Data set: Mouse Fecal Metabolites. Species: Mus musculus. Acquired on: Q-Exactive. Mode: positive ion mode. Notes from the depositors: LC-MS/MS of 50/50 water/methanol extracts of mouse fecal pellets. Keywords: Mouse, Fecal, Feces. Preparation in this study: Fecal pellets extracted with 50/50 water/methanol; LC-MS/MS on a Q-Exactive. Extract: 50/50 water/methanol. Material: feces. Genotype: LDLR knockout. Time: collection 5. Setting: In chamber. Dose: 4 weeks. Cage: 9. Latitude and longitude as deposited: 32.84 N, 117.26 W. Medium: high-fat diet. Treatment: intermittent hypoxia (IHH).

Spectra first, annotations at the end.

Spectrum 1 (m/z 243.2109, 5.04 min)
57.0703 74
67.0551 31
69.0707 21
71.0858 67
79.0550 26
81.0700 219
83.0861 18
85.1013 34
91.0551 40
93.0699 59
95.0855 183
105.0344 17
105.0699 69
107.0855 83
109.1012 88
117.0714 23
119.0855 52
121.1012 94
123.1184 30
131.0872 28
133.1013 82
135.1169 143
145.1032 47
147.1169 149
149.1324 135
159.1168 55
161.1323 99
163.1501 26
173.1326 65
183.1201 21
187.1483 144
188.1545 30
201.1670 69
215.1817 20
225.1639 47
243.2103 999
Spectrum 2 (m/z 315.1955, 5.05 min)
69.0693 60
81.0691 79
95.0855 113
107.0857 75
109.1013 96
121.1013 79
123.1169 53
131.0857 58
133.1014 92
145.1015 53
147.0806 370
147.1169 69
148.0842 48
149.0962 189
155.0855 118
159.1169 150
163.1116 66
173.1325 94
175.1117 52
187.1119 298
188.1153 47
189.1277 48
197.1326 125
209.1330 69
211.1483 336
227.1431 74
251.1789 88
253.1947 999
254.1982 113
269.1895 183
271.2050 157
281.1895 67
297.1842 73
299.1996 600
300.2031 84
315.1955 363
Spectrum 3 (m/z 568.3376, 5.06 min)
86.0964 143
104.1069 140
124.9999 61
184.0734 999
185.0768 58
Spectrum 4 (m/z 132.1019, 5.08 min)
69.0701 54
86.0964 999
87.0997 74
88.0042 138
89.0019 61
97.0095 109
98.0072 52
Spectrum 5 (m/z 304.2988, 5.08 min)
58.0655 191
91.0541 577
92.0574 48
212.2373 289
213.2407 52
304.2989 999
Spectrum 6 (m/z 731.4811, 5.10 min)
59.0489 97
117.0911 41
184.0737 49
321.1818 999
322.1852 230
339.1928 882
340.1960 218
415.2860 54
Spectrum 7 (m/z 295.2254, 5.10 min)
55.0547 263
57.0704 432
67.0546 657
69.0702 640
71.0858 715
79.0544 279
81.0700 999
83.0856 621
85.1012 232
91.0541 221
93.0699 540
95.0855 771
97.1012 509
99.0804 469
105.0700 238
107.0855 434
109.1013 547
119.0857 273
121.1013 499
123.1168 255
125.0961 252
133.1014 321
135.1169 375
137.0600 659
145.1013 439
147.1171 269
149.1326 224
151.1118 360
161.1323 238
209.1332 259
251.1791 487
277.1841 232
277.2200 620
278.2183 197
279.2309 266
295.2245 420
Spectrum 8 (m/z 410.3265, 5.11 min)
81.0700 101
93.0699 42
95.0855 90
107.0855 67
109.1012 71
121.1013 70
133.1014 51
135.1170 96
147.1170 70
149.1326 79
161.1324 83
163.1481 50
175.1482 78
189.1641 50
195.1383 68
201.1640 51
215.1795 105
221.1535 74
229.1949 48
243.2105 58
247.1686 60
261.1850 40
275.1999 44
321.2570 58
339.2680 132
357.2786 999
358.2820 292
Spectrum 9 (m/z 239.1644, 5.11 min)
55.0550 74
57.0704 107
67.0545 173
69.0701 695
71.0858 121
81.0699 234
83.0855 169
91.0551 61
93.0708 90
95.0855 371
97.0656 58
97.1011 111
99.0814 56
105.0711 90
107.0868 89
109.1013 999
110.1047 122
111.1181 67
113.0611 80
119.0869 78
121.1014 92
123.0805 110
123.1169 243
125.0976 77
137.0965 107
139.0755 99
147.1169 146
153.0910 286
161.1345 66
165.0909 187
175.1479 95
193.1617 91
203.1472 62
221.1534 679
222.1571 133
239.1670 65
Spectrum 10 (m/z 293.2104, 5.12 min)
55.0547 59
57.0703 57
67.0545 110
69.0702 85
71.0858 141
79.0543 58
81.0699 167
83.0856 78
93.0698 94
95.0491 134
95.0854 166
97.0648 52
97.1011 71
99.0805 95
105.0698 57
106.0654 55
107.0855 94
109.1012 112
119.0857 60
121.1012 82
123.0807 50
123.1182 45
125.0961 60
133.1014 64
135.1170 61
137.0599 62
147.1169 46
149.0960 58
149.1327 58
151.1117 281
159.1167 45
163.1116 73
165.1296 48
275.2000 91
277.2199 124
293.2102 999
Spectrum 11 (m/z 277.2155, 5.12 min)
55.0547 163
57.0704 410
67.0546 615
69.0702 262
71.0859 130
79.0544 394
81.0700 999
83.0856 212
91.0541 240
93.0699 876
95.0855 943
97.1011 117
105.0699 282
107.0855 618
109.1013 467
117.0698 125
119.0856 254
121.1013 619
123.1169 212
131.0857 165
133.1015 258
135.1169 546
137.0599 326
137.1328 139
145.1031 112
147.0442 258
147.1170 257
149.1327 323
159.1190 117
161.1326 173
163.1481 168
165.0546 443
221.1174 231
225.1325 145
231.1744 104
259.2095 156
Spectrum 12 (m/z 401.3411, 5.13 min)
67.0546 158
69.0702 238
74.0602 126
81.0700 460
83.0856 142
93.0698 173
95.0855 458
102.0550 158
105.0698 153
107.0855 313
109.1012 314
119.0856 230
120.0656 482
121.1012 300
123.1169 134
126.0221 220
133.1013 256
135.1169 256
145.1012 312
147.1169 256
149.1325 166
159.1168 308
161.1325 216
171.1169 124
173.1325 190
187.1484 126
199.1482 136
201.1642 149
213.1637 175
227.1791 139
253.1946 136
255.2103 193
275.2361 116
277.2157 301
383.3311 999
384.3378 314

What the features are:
1 (243.2109): The ion is C18H27+. Confidence 1.00.
Peak formulas, by exact mass: 57.0703 = C4H9+; 67.0551 = C5H7+; 69.0707 = C5H9+; 71.0858 = C5H11+; 79.0550 = C6H7+; 81.0700 = C6H9+; 83.0861 = C6H11+; 85.1013 = C6H13+; 91.0551 = C7H7+; 93.0699 = C7H9+; 95.0855 = C7H11+; 105.0699 = C8H9+; 107.0855 = C8H11+; 109.1012 = C8H13+; 119.0855 = C9H11+; 121.1012 = C9H13+; 133.1013 = C10H13+; 135.1169 = C10H15+; 147.1169 = C11H15+; 149.1324 = C11H17+; 159.1168 = C12H15+; 161.1323 = C12H17+; 173.1326 = C13H17+; 187.1483 = C14H19+; 243.2103 = C18H27+ (precursor)
2 (315.1955): The ion is C20H27O3+. Confidence 1.00.
Peak formulas, by exact mass: 69.0693 = C5H9+; 81.0691 = C6H9+; 95.0855 = C7H11+; 107.0857 = C8H11+; 109.1013 = C8H13+; 121.1013 = C9H13+; 123.1169 = C9H15+; 131.0857 = C10H11+; 133.1014 = C10H13+; 145.1015 = C11H13+; 147.0806 = C10H11O+; 147.1169 = C11H15+; 149.0962 = C10H13O+; 155.0855 = C12H11+; 159.1169 = C12H15+; 163.1116 = C11H15O+; 173.1325 = C13H17+; 175.1117 = C12H15O+; 187.1119 = C13H15O+; 189.1277 = C13H17O+; 197.1326 = C15H17+; 209.1330 = C16H17+; 211.1483 = C16H19+; 227.1431 = C16H19O+; 251.1789 = C19H23+; 253.1947 = C19H25+; 269.1895 = C19H25O+; 271.2050 = C19H27O+; 297.1842 = C20H25O2+; 315.1955 = C20H27O3+ (precursor)
3 (568.3376): Lipid: LPC 22:6 (C30H50NO7P, [M+H]+).
Peak formulas, by exact mass: 86.0964 = C5H12N+; 104.1069 = C5H14NO+; 124.9999 = C2H6O4P+; 184.0734 = C5H15NO4P+
4 (132.1019): Likely formula C6H13NO2 ([M+H]+, ion C6H14NO2+). Confidence 0.99.
Structure candidates for C6H13NO2 [M+H]+, most likely first: 13% Leucine, CC(C)CC(N)C(=O)O; 6% Isoleucine, CCC(C)C(N)C(=O)O; 4% Norleucine, CCCCC(N)C(=O)O; 77% none of these
Peak formulas, by exact mass: 69.0701 = C5H9+; 86.0964 = C5H12N+
5 (304.2988): Benzododecinium, CCCCCCCCCCCC[N+](C)(C)Cc1ccccc1 or a close isomer (C21H38N, [M]+). Class: Benzene and substituted derivatives. Confidence 0.97.
Structure candidates for C21H38N [M]+, most likely first: 97% Benzododecinium, CCCCCCCCCCCC[N+](C)(C)Cc1ccccc1; 3% none of these
Peak formulas, by exact mass: 58.0655 = C3H8N+; 91.0541 = C7H7+; 212.2373 = C14H30N+; 304.2989 = C21H38N+ (precursor)
6 (731.4811): No annotation.
7 (295.2254): The ion is C18H31O3+.
Peak formulas, by exact mass: 55.0547 = C4H7+; 57.0704 = C4H9+; 67.0546 = C5H7+; 69.0702 = C5H9+; 71.0858 = C5H11+; 79.0544 = C6H7+; 81.0700 = C6H9+; 83.0856 = C6H11+; 85.1012 = C6H13+; 91.0541 = C7H7+; 93.0699 = C7H9+; 95.0855 = C7H11+; 97.1012 = C7H13+; 99.0804 = C6H11O+; 105.0700 = C8H9+; 107.0855 = C8H11+; 109.1013 = C8H13+; 119.0857 = C9H11+; 121.1013 = C9H13+; 123.1168 = C9H15+; 125.0961 = C8H13O+; 133.1014 = C10H13+; 135.1169 = C10H15+; 137.0600 = C8H9O2+; 145.1013 = C11H13+; 147.1171 = C11H15+; 149.1326 = C11H17+; 151.1118 = C10H15O+; 161.1323 = C12H17+; 295.2245 = C18H31O3+ (precursor)
8 (410.3265): Level 2: Deoxycholic acid | C24H40O4 | [M+NH4]+ | CC(CCC(=O)O)C1CCC2C3CCC4CC(O)CCC4(C)C3CC(O)C12C Ambiguous: ChenoDeoxyCholic acid (CC(CCC(=O)O)C1CCC2C3C(O)CC4CC(O)CCC4(C)C3CCC12C) fits too.
Peak formulas, by exact mass: 81.0700 = C6H9+; 93.0699 = C7H9+; 95.0855 = C7H11+; 107.0855 = C8H11+; 109.1012 = C8H13+; 121.1013 = C9H13+; 133.1014 = C10H13+; 135.1170 = C10H15+; 147.1170 = C11H15+; 149.1326 = C11H17+; 161.1324 = C12H17+; 163.1481 = C12H19+; 175.1482 = C13H19+; 189.1641 = C14H21+; 195.1383 = C12H19O2+; 201.1640 = C15H21+; 215.1795 = C16H23+; 221.1535 = C14H21O2+; 321.2570 = C24H33+; 339.2680 = C24H35O+; 357.2786 = C24H37O2+
9 (239.1644): The ion is C14H23O3+.
Peak formulas, by exact mass: 55.0550 = C4H7+; 57.0704 = C4H9+; 67.0545 = C5H7+; 69.0701 = C5H9+; 71.0858 = C5H11+; 81.0699 = C6H9+; 83.0855 = C6H11+; 91.0551 = C7H7+; 93.0708 = C7H9+; 95.0855 = C7H11+; 97.0656 = C6H9O+; 97.1011 = C7H13+; 99.0814 = C6H11O+; 105.0711 = C8H9+; 109.1013 = C8H13+; 121.1014 = C9H13+; 123.0805 = C8H11O+; 123.1169 = C9H15+; 137.0965 = C9H13O+; 139.0755 = C8H11O2+; 147.1169 = C11H15+; 153.0910 = C9H13O2+; 165.0909 = C10H13O2+; 175.1479 = C13H19+; 221.1534 = C14H21O2+; 239.1670 = C14H23O3+ (precursor)
10 (293.2104): The ion is C18H29O3+. Confidence 1.00.
Peak formulas, by exact mass: 55.0547 = C4H7+; 57.0703 = C4H9+; 67.0545 = C5H7+; 69.0702 = C5H9+; 71.0858 = C5H11+; 79.0543 = C6H7+; 81.0699 = C6H9+; 83.0856 = C6H11+; 93.0698 = C7H9+; 95.0491 = C6H7O+; 95.0854 = C7H11+; 97.0648 = C6H9O+; 97.1011 = C7H13+; 99.0805 = C6H11O+; 105.0698 = C8H9+; 107.0855 = C8H11+; 109.1012 = C8H13+; 119.0857 = C9H11+; 121.1012 = C9H13+; 123.0807 = C8H11O+; 125.0961 = C8H13O+; 133.1014 = C10H13+; 135.1170 = C10H15+; 137.0599 = C8H9O2+; 147.1169 = C11H15+; 149.0960 = C10H13O+; 149.1327 = C11H17+; 151.1117 = C10H15O+; 159.1167 = C12H15+; 163.1116 = C11H15O+; 275.2000 = C18H27O2+; 293.2102 = C18H29O3+ (precursor)
11 (277.2155): No annotation.
12 (401.3411): The ion is C27H45O2+. Confidence 1.00.
Structure candidates for C27H44O2 [M+H]+, most likely first: 7% Calcidiol, C=C1CCC(O)CC1=CC=C1CCCC2(C)C1CCC2C(C)CCCC(C)(C)O; 5% CC(CO)CCCC(C)C1CCC2C3=CC=C4CC(O)CCC4(C)C3CCC21C (in silico); 4% C=C1CCC(O)CC1=CC=C1CCCC2(C)C1CCC2C(C)CCCC(C)CO; 4% cholesta-5,7-dien-3beta,25-diol, CC(CCCC(C)(C)O)C1CCC2C3=CC=C4CC(O)CCC4(C)C3CCC21C; 80% none of these
Peak formulas, by exact mass: 67.0546 = C5H7+; 69.0702 = C5H9+; 81.0700 = C6H9+; 83.0856 = C6H11+; 93.0698 = C7H9+; 95.0855 = C7H11+; 105.0698 = C8H9+; 107.0855 = C8H11+; 109.1012 = C8H13+; 119.0856 = C9H11+; 121.1012 = C9H13+; 123.1169 = C9H15+; 133.1013 = C10H13+; 135.1169 = C10H15+; 145.1012 = C11H13+; 147.1169 = C11H15+; 149.1325 = C11H17+; 159.1168 = C12H15+; 161.1325 = C12H17+; 171.1169 = C13H15+; 173.1325 = C13H17+; 187.1484 = C14H19+; 199.1482 = C15H19+; 201.1642 = C15H21+; 213.1637 = C16H21+; 227.1791 = C17H23+; 255.2103 = C19H27+; 275.2361 = C19H31O+; 277.2157 = C18H29O2+; 383.3311 = C27H43O+; 384.3378 = C27H44O+•
